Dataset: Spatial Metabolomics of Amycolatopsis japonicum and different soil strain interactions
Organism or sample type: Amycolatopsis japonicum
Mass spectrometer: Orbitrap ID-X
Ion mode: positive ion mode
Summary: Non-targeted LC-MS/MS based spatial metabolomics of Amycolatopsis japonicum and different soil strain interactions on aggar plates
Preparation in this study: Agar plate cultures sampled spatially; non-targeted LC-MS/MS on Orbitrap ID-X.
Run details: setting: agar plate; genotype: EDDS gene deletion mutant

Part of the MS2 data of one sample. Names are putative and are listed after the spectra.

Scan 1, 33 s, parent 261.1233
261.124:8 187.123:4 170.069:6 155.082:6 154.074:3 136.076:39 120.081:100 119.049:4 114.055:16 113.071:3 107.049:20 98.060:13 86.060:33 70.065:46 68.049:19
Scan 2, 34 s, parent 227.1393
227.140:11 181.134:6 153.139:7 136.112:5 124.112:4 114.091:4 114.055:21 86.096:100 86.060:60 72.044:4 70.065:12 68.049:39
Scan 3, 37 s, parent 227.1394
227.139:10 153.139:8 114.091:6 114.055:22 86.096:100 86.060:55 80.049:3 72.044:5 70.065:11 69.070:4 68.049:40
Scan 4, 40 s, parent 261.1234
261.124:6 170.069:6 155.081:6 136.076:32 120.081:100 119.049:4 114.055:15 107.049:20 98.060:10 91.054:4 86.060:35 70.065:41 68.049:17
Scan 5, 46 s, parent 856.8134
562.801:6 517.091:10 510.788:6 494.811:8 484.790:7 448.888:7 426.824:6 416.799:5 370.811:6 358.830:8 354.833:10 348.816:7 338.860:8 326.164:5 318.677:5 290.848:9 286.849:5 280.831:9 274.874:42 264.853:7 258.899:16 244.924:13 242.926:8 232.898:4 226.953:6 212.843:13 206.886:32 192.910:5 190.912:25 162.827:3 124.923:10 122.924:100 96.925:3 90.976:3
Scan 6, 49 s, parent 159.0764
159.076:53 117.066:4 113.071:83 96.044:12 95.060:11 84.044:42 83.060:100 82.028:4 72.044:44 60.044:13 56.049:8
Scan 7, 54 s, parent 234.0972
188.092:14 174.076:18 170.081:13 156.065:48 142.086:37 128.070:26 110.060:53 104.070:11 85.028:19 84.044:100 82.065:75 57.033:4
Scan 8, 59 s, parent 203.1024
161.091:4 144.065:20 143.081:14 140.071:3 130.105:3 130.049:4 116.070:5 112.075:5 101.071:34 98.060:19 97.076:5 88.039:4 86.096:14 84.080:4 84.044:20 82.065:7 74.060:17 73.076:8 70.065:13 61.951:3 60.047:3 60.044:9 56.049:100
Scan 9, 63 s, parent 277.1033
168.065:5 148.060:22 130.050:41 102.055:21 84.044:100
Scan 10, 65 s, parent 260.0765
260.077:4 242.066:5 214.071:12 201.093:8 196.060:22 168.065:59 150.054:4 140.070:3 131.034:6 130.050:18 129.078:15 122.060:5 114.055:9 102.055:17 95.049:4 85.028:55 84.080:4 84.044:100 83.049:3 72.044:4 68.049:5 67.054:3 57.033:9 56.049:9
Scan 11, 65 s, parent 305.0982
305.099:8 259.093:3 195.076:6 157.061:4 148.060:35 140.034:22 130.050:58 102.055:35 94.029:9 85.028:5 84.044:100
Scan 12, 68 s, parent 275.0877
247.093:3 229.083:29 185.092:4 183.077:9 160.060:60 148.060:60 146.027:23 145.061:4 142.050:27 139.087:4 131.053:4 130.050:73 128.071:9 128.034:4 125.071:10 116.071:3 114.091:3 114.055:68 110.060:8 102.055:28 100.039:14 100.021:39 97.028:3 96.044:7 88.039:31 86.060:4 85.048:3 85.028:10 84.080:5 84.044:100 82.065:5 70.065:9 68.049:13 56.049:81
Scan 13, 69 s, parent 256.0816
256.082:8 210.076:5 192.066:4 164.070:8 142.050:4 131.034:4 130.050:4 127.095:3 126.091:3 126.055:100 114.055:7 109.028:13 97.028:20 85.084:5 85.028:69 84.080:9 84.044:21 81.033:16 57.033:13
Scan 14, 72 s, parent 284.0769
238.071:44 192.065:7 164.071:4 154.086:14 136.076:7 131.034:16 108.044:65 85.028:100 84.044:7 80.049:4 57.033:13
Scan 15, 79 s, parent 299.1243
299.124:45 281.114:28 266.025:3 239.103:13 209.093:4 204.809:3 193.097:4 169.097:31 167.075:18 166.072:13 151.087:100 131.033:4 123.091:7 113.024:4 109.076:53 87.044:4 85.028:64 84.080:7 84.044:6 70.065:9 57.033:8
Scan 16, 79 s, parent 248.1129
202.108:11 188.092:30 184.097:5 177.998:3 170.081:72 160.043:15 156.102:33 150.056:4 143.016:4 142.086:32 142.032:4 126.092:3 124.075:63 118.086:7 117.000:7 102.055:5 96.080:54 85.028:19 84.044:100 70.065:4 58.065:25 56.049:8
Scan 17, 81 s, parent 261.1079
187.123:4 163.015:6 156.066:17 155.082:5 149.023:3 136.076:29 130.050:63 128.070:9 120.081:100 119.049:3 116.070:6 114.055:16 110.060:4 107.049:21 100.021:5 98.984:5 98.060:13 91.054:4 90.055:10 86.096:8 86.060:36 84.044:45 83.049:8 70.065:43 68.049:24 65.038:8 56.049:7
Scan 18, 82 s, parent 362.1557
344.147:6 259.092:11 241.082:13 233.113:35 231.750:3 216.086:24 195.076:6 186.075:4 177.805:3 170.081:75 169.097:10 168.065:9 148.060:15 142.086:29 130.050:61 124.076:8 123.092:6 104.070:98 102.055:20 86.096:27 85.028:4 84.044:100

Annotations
1 (261.1233): Composition C14H17N2O3+; not identified further. Likely class: Carboxylic acids and derivatives. Confidence 1.00.
Fragment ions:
261.124 = precursor
155.082 = C7H11N2O2+
136.076 = C8H10NO+
120.081 = C8H10N+
114.055 = C5H8NO2+
107.049 = C7H7O+
98.060 = C5H8NO+
86.060 = C4H8NO+
70.065 = C4H8N+
68.049 = C4H6N+
2 (227.1393): Level 3: C11H18N2O3 | [M+H]+ | cyclo(L-Leu-L-4-Hyp) or isomer | CC(C)CC1NC(=O)C2CC(O)CN2C1=O. (Carboxylic acids and derivatives).
Fragment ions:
227.140 = precursor
181.134 = C10H17N2O+ (CH2O2 lost)
153.139 = C9H17N2+ (C2H2O3 lost)
136.112 = C9H14N+ (C2H5NO3 lost)
114.091 = C6H12NO+
114.055 = C5H8NO2+
86.096 = C5H12N+
86.060 = C4H8NO+
68.049 = C4H6N+
3 (227.1394): Formula C11H18N2O3, ion [M+H]+. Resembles cyclo(L-Leu-L-4-Hyp) (CC(C)CC1NC(=O)C2CC(O)CN2C1=O) but not peak for peak; possibly an isomer. Compound class: Organic acids and derivatives / Carboxylic acids and derivatives.
Fragment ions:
227.139 = precursor
153.139 = C9H17N2+ (C2H2O3 lost)
114.091 = C6H12NO+
114.055 = C5H8NO2+
86.096 = C5H12N+
86.060 = C4H8NO+
80.049 = C5H6N+
72.044 = C3H6NO+
70.065 = C4H8N+
69.070 = C5H9+
68.049 = C4H6N+
4 (261.1234): Likely formula C14H16N2O3 ([M+H]+, ion C14H17N2O3+). Likely class: Carboxylic acids and derivatives.
Chance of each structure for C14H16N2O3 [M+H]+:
cyclo(Phe-4-Hyp), O=C1C(Cc2ccccc2)N=C(O)C2CC(O)CN12, p=0.30
cyclo(tyrosyl-prolyl), O=C1NC(Cc2ccc(O)cc2)C(=O)N2CCCC12, p=0.27
cyclo(-L-Phe-D-6-Hyp), O=C1C(Cc2ccccc2)N=C(O)C2(O)CCCN12, p=0.09
O=C1NC(Cc2ccccc2)C(=O)N2CCC(O)C12, p=0.03
not listed, p=0.31
Fragment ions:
261.124 = precursor
155.081 = C7H11N2O2+
136.076 = C8H10NO+
120.081 = C8H10N+
119.049 = C8H7O+
114.055 = C5H8NO2+
107.049 = C7H7O+
98.060 = C5H8NO+
86.060 = C4H8NO+
70.065 = C4H8N+
68.049 = C4H6N+
5 (856.8134): Not annotated.
6 (159.0764): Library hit: 5-hydroxyectoine; C6H10N2O3; [M+H]+; CC1=NC(C(=O)O)C(O)CN1. Class: Organic acids and derivatives / Carboxylic acids and derivatives.
Fragment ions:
159.076 = precursor
117.066 = C4H9N2O2+ (C2H2O lost)
113.071 = C5H9N2O+ (CH2O2 lost)
96.044 = C5H6NO+ (CH5NO2 lost)
95.060 = C5H7N2+ (CH2O2 + H2O lost)
84.044 = C4H6NO+ (C2H5NO2 lost)
83.060 = C4H7N2+ (C2H4O3 lost)
72.044 = C3H6NO+ (C3H5NO2 lost)
60.044 = C2H6NO+ (C4H5NO2 lost)
56.049 = C3H6N+
7 (234.0972): Likely formula C9H15NO6 ([M+H]+, ion C9H16NO6+). Likely class: Carboxylic acids and derivatives. Confidence 1.00.
Chance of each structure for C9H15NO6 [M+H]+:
COC(=O)C(C)NC(CCC(=O)O)C(=O)O (in silico), p=0.15
not listed, p=0.85
Fragment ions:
188.092 = C8H14NO4+ (CH2O2 lost)
174.076 = C7H12NO4+ (C2H4O2 lost)
170.081 = C8H12NO3+ (CH2O2 + H2O lost)
156.065 = C7H10NO3+ (C2H6O3 lost)
142.086 = C7H12NO2+ (C2H4O4 lost)
128.070 = C6H10NO2+
110.060 = C6H8NO+
104.070 = C4H10NO2+
85.028 = C4H5O2+
84.044 = C4H6NO+
82.065 = C5H8N+
8 (203.1024): Likely formula C8H14N2O4 ([M+H]+, ion C8H15N2O4+). Likely class: Carboxylic acids and derivatives.
Fragment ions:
161.091 = C6H13N2O3+ (C2H2O lost)
144.065 = C6H10NO3+ (C2H5NO lost)
143.081 = C6H11N2O2+ (C2H4O2 lost)
130.049 = C5H8NO3+ (C3H7NO lost)
116.070 = C5H10NO2+ (C3H5NO2 lost)
112.075 = C6H10NO+ (C2H5NO3 lost)
101.071 = C4H9N2O+
98.060 = C5H8NO+
97.076 = C5H9N2+
86.096 = C5H12N+
84.080 = C5H10N+
84.044 = C4H6NO+
82.065 = C5H8N+
74.060 = C3H8NO+
73.076 = C3H9N2+
70.065 = C4H8N+
60.044 = C2H6NO+
56.049 = C3H6N+
9 (277.1033): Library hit: .gamma.-Glutamyl-L-glutamic Acid; C10H16N2O7; [M+H]+; NC(CCC(=O)NC(CCC(=O)O)C(=O)O)C(=O)O. Belongs to Organic acids and derivatives > Carboxylic acids and derivatives.
Fragment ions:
168.065 = C8H10NO3+
148.060 = C5H10NO4+
130.050 = C5H8NO3+
102.055 = C4H8NO2+
84.044 = C4H6NO+
10 (260.0765): Likely formula C10H13NO7 ([M+H]+, ion C10H14NO7+). Likely class: Carboxylic acids and derivatives. Confidence 0.85.
Fragment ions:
260.077 = precursor
242.066 = C10H12NO6+ (H2O lost)
214.071 = C9H12NO5+ (CH2O2 lost)
196.060 = C9H10NO4+ (CH2O2 + H2O lost)
168.065 = C8H10NO3+ (C2H4O4 lost)
131.034 = C5H7O4+
130.050 = C5H8NO3+
122.060 = C7H8NO+
114.055 = C5H8NO2+
102.055 = C4H8NO2+
85.028 = C4H5O2+
84.080 = C5H10N+
84.044 = C4H6NO+
72.044 = C3H6NO+
68.049 = C4H6N+
57.033 = C3H5O+
56.049 = C3H6N+
11 (305.0982): Likely formula C11H16N2O8 ([M+H]+, ion C11H17N2O8+). Likely class: Carboxylic acids and derivatives.
Chance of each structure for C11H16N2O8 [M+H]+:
NC(CCC(=O)O)C(=O)C(=O)NC(CCC(=O)O)C(=O)O, p=0.05
O=C(O)CCC(N=CNC(CCC(=O)O)C(=O)O)C(=O)O (in silico), p=0.05
not listed, p=0.90
Fragment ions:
305.099 = precursor
195.076 = C9H11N2O3+
157.061 = C6H9N2O3+
148.060 = C5H10NO4+
140.034 = C6H6NO3+
130.050 = C5H8NO3+
102.055 = C4H8NO2+
94.029 = C5H4NO+
85.028 = C4H5O2+
84.044 = C4H6NO+
12 (275.0877): Likely formula C10H14N2O7 ([M+H]+, ion C10H15N2O7+). Likely class: Carboxylic acids and derivatives.
Fragment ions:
229.083 = C9H13N2O5+ (CH2O2 lost)
185.092 = C8H13N2O3+ (C2H2O4 lost)
183.077 = C8H11N2O3+ (C2H4O4 lost)
160.060 = C6H10NO4+
148.060 = C5H10NO4+
142.050 = C6H8NO3+
130.050 = C5H8NO3+
128.071 = C6H10NO2+
125.071 = C6H9N2O+
114.055 = C5H8NO2+
110.060 = C6H8NO+
102.055 = C4H8NO2+
100.039 = C4H6NO2+
96.044 = C5H6NO+
88.039 = C3H6NO2+
86.060 = C4H8NO+
85.028 = C4H5O2+
84.080 = C5H10N+
84.044 = C4H6NO+
82.065 = C5H8N+
70.065 = C4H8N+
68.049 = C4H6N+
56.049 = C3H6N+
13 (256.0816): Composition C11H14NO6+; not identified further. Confidence 0.99.
Fragment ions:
256.082 = precursor
210.076 = C10H12NO4+ (CH2O2 lost)
192.066 = C10H10NO3+ (CH2O2 + H2O lost)
164.070 = C9H10NO2+ (C2H4O4 lost)
142.050 = C6H8NO3+
131.034 = C5H7O4+
130.050 = C5H8NO3+
126.055 = C6H8NO2+
114.055 = C5H8NO2+
109.028 = C6H5O2+
97.028 = C5H5O2+
85.028 = C4H5O2+
84.080 = C5H10N+
84.044 = C4H6NO+
81.033 = C5H5O+
57.033 = C3H5O+
14 (284.0769): Composition C12H14NO7+; not identified further.
Fragment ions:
238.071 = C11H12NO5+ (CH2O2 lost)
192.065 = C10H10NO3+ (C2H4O4 lost)
164.071 = C9H10NO2+
154.086 = C8H12NO2+
136.076 = C8H10NO+
131.034 = C5H7O4+
108.044 = C6H6NO+
85.028 = C4H5O2+
84.044 = C4H6NO+
80.049 = C5H6N+
57.033 = C3H5O+
15 (299.1243): Tentative composition C13H19N2O6+.
Fragment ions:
299.124 = precursor
281.114 = C13H17N2O5+ (H2O lost)
239.103 = C11H15N2O4+ (C2H4O2 lost)
209.093 = C10H13N2O3+ (C3H6O3 lost)
193.097 = C10H13N2O2+
169.097 = C8H13N2O2+
151.087 = C8H11N2O+
131.033 = C5H7O4+
123.091 = C7H11N2+
113.024 = C5H5O3+
109.076 = C6H9N2+
87.044 = C4H7O2+
85.028 = C4H5O2+
84.080 = C5H10N+
84.044 = C4H6NO+
70.065 = C4H8N+
57.033 = C3H5O+
16 (248.1129): Likely formula C10H17NO6 ([M+H]+, ion C10H18NO6+). Likely class: Carboxylic acids and derivatives.
Chance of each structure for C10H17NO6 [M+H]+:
CCC(NC(CCC(=O)O)C(=O)O)C(=O)OC (in silico), p=0.19
not listed, p=0.81
Fragment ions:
202.108 = C9H16NO4+ (CH2O2 lost)
188.092 = C8H14NO4+ (C2H4O2 lost)
184.097 = C9H14NO3+ (CH2O2 + H2O lost)
170.081 = C8H12NO3+ (C2H6O3 lost)
156.102 = C8H14NO2+ (C2H4O4 lost)
142.086 = C7H12NO2+
124.075 = C7H10NO+
118.086 = C5H12NO2+
102.055 = C4H8NO2+
96.080 = C6H10N+
85.028 = C4H5O2+
84.044 = C4H6NO+
58.065 = C3H8N+
56.049 = C3H6N+
17 (261.1079): Likely formula C10H16N2O6 ([M+H]+, ion C10H17N2O6+). Likely class: Carboxylic acids and derivatives. Confidence 1.00.
Fragment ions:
156.066 = C7H10NO3+
155.082 = C7H11N2O2+
136.076 = C8H10NO+
130.050 = C5H8NO3+
128.070 = C6H10NO2+
120.081 = C8H10N+
116.070 = C5H10NO2+
114.055 = C5H8NO2+
110.060 = C6H8NO+
107.049 = C7H7O+
98.060 = C5H8NO+
90.055 = C3H8NO2+
86.096 = C5H12N+
86.060 = C4H8NO+
84.044 = C4H6NO+
83.049 = C5H7O+
70.065 = C4H8N+
68.049 = C4H6N+
65.038 = C5H5+
56.049 = C3H6N+
18 (362.1557): Likely formula C14H23N3O8 ([M+H]+, ion C14H24N3O8+). Likely class: Carboxylic acids and derivatives.
Fragment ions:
259.092 = C10H15N2O6+
241.082 = C10H13N2O5+
233.113 = C9H17N2O5+
216.086 = C9H14NO5+
195.076 = C9H11N2O3+
170.081 = C8H12NO3+
169.097 = C8H13N2O2+
168.065 = C8H10NO3+
148.060 = C5H10NO4+
142.086 = C7H12NO2+
130.050 = C5H8NO3+
124.076 = C7H10NO+
123.092 = C7H11N2+
104.070 = C4H10NO2+
102.055 = C4H8NO2+
86.096 = C5H12N+
84.044 = C4H6NO+
